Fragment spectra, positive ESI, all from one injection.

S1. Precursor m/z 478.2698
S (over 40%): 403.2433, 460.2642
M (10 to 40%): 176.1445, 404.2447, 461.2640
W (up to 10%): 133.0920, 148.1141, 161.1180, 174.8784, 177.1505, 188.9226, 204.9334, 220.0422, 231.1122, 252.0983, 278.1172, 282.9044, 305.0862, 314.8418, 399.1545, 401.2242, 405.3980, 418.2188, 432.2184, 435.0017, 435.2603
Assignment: C28H36N3O4+; most likely C28H35N3O4 as [M+H]+. No structure assigned. Confidence 0.91. Observed at 3.8 min.
Peak assignments: m/z 161.1180 C8H17O3+ | m/z 176.1445 C12H18N+ | m/z 231.1122 C13H15N2O2+ | m/z 252.0983 C11H14N3O4+ | m/z 278.1172 C18H16NO2+ | m/z 401.2242 C26H29N2O2+ (loss of C2H7NO2)

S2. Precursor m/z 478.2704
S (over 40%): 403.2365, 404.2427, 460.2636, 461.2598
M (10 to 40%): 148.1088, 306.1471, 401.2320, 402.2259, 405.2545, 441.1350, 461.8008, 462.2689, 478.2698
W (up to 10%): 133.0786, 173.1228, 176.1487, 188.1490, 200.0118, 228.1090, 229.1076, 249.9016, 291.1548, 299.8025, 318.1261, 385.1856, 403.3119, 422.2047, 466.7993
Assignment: C28H36N3O4+; most likely C28H35N3O4 as [M+H]+. No structure assigned. Confidence 0.91. Observed at 3.9 min.
Peak assignments: m/z 148.1088 C5H14N3O2+ | m/z 318.1261 C19H16N3O2+ | m/z 403.2365 C26H31N2O2+ (loss of C2H5NO2) | m/z 405.2545 C26H33N2O2+ (loss of C2H3NO2) | m/z 422.2047 C24H28N3O4+ (loss of C4H8) | m/z 478.2698 C28H36N3O4+ (precursor)

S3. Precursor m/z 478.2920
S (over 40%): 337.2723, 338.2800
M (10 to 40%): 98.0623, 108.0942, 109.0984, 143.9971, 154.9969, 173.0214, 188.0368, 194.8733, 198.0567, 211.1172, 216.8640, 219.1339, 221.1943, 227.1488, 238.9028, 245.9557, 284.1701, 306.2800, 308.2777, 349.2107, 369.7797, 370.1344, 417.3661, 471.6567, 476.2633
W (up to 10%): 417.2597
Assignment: Lipid: LPE 18:2 (C23H44NO7P, [M+H]+). Observed at 5.8 min.
Peak assignments: m/z 173.0214 C3H10O6P+ | m/z 306.2800 C20H36NO+ | m/z 337.2723 C21H37O3+ | m/z 338.2800 C17H41NO3P+ | m/z 349.2107 C17H34O5P+

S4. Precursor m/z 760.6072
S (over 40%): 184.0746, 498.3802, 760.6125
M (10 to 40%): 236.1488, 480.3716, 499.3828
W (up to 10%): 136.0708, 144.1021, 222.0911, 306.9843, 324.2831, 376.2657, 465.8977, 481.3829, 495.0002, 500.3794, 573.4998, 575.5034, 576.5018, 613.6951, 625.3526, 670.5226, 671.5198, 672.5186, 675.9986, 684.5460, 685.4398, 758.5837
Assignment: Lipid: DGTS 36:4 (C46H81NO7, [M+H]+). Observed at 6.9 min.
Peak assignments: m/z 144.1021 C7H14NO2+ | m/z 222.0911 C15H12NO+ | m/z 236.1488 C10H22NO5+ | m/z 376.2657 C26H34NO+ | m/z 480.3716 C28H50NO5+ | m/z 498.3802 C28H52NO6+ | m/z 575.5034 C37H67O4+ | m/z 576.5018 C36H66NO4+ | m/z 671.5198 C42H71O6+ (loss of C4H11NO) | m/z 672.5186 C41H70NO6+ (loss of C5H12O) | m/z 760.6125 C46H82NO7+ (precursor)

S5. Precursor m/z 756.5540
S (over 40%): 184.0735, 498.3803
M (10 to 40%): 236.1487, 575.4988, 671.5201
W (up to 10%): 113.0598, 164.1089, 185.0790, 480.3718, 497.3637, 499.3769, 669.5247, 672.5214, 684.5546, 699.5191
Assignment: [M+H]+ of PC 34:3, C42H78NO8P (rule-based lipid annotation). Observed at 7.8 min.
Peak assignments: m/z 184.0735 C5H15NO4P+ | m/z 236.1487 C10H22NO5+

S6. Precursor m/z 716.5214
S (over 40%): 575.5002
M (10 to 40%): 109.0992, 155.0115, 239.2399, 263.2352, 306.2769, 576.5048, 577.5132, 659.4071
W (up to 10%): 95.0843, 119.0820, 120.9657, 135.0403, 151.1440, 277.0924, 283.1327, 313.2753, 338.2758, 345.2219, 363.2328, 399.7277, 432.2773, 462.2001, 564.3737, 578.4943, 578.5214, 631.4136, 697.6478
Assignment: Ion formula C39H75NO8P+; adduct and structure open. Confidence 0.99. Observed at 7.9 min.
Peak assignments: m/z 95.0843 C7H11+ | m/z 263.2352 C18H31O+ | m/z 306.2769 C20H36NO+ | m/z 313.2753 C19H37O3+ | m/z 345.2219 C25H29O+ | m/z 363.2328 C25H31O2+ | m/z 575.5002 C37H67O4+

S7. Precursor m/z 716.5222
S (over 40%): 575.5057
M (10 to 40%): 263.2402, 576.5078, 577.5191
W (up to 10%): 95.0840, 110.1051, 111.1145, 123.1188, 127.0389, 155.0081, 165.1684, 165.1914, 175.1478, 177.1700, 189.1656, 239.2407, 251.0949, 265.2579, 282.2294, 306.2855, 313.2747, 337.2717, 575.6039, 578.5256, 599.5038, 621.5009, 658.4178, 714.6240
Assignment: phosphatidylethanolamine; PE 34:2; C39H74NO8P; [M+H]+. Only the total of carbons and double bonds is known. Observed at 8.0 min.
Peak assignments: m/z 313.2747 C19H37O3+ | m/z 337.2717 C21H37O3+ | m/z 575.5057 C37H67O4+ | m/z 577.5191 C37H69O4+

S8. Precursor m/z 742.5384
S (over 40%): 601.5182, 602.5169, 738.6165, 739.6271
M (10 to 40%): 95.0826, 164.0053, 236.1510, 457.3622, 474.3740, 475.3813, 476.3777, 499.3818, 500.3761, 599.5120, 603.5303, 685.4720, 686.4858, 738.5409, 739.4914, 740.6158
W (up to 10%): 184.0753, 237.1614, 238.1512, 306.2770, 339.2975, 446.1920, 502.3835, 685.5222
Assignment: Ion formula C41H77NO8P+; adduct and structure open. Class: Glycerophospholipids. Confidence 0.99. Observed at 8.3 min.
Peak assignments: m/z 184.0753 C12H10NO+ | m/z 236.1510 C10H22NO5+ | m/z 237.1614 C11H26O3P+ | m/z 306.2770 C20H36NO+ | m/z 446.1920 C20H33NO8P+ | m/z 474.3740 C26H53NO4P+ | m/z 475.3813 C30H51O4+ | m/z 601.5182 C39H69O4+ | m/z 602.5169 C38H68NO4+

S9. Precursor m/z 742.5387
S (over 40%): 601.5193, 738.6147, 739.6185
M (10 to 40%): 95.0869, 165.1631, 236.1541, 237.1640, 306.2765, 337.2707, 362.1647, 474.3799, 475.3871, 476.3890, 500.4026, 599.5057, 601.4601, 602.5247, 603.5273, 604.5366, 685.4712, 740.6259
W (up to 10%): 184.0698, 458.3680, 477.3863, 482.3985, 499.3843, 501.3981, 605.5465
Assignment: Ion formula C41H77NO8P+; adduct and structure open. Class: Glycerophospholipids. Confidence 0.99. Observed at 8.4 min.
Peak assignments: m/z 165.1631 C12H21+ | m/z 237.1640 C18H21+ | m/z 306.2765 C20H36NO+ | m/z 337.2707 C21H37O3+ | m/z 476.3890 C26H55NO4P+ | m/z 482.3985 C25H57NO5P+ | m/z 599.5057 C39H67O4+ | m/z 601.4601 C34H66O6P+ | m/z 601.5193 C39H69O4+

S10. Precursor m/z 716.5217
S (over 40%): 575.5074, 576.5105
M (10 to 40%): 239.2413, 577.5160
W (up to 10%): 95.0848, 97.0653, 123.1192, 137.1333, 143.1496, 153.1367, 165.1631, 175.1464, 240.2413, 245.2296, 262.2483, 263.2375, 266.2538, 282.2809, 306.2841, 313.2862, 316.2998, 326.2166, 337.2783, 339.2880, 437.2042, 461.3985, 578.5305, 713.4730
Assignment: PE 34:2, C39H74NO8P, [M+H]+; phosphatidylethanolamine by its class-specific fragments. Observed at 8.5 min.
Peak assignments: m/z 95.0848 C7H11+ | m/z 137.1333 C10H17+ | m/z 263.2375 C18H31O+ | m/z 282.2809 C18H36NO+ | m/z 339.2880 C21H39O3+ | m/z 575.5074 C37H67O4+ | m/z 577.5160 C37H69O4+

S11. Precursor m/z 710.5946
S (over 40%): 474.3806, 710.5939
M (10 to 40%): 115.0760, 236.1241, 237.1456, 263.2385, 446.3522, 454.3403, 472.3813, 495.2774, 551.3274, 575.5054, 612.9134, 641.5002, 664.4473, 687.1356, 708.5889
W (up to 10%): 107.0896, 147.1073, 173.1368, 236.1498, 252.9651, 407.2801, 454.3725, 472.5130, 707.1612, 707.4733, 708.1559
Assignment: Level 3: DGTS 32:1 | C42H79NO7 | [M+H]+. Observed at 10.8 min.
Peak assignments: m/z 115.0760 C6H11O2+ | m/z 236.1498 C10H22NO5+ | m/z 263.2385 C18H31O+ | m/z 474.3806 C26H52NO6+ | m/z 575.5054 C37H67O4+ | m/z 710.5939 C42H80NO7+ (precursor)

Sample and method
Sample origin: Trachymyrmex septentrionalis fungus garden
Instrument: maXis
Run details: latitude and longitude as deposited: 34.68 N, 78.60 W; method: reverse phase C18, ESI positive, maXis Q-TOF; extract: dichloromethane-methanol 2:1; material: fungus garden
Project: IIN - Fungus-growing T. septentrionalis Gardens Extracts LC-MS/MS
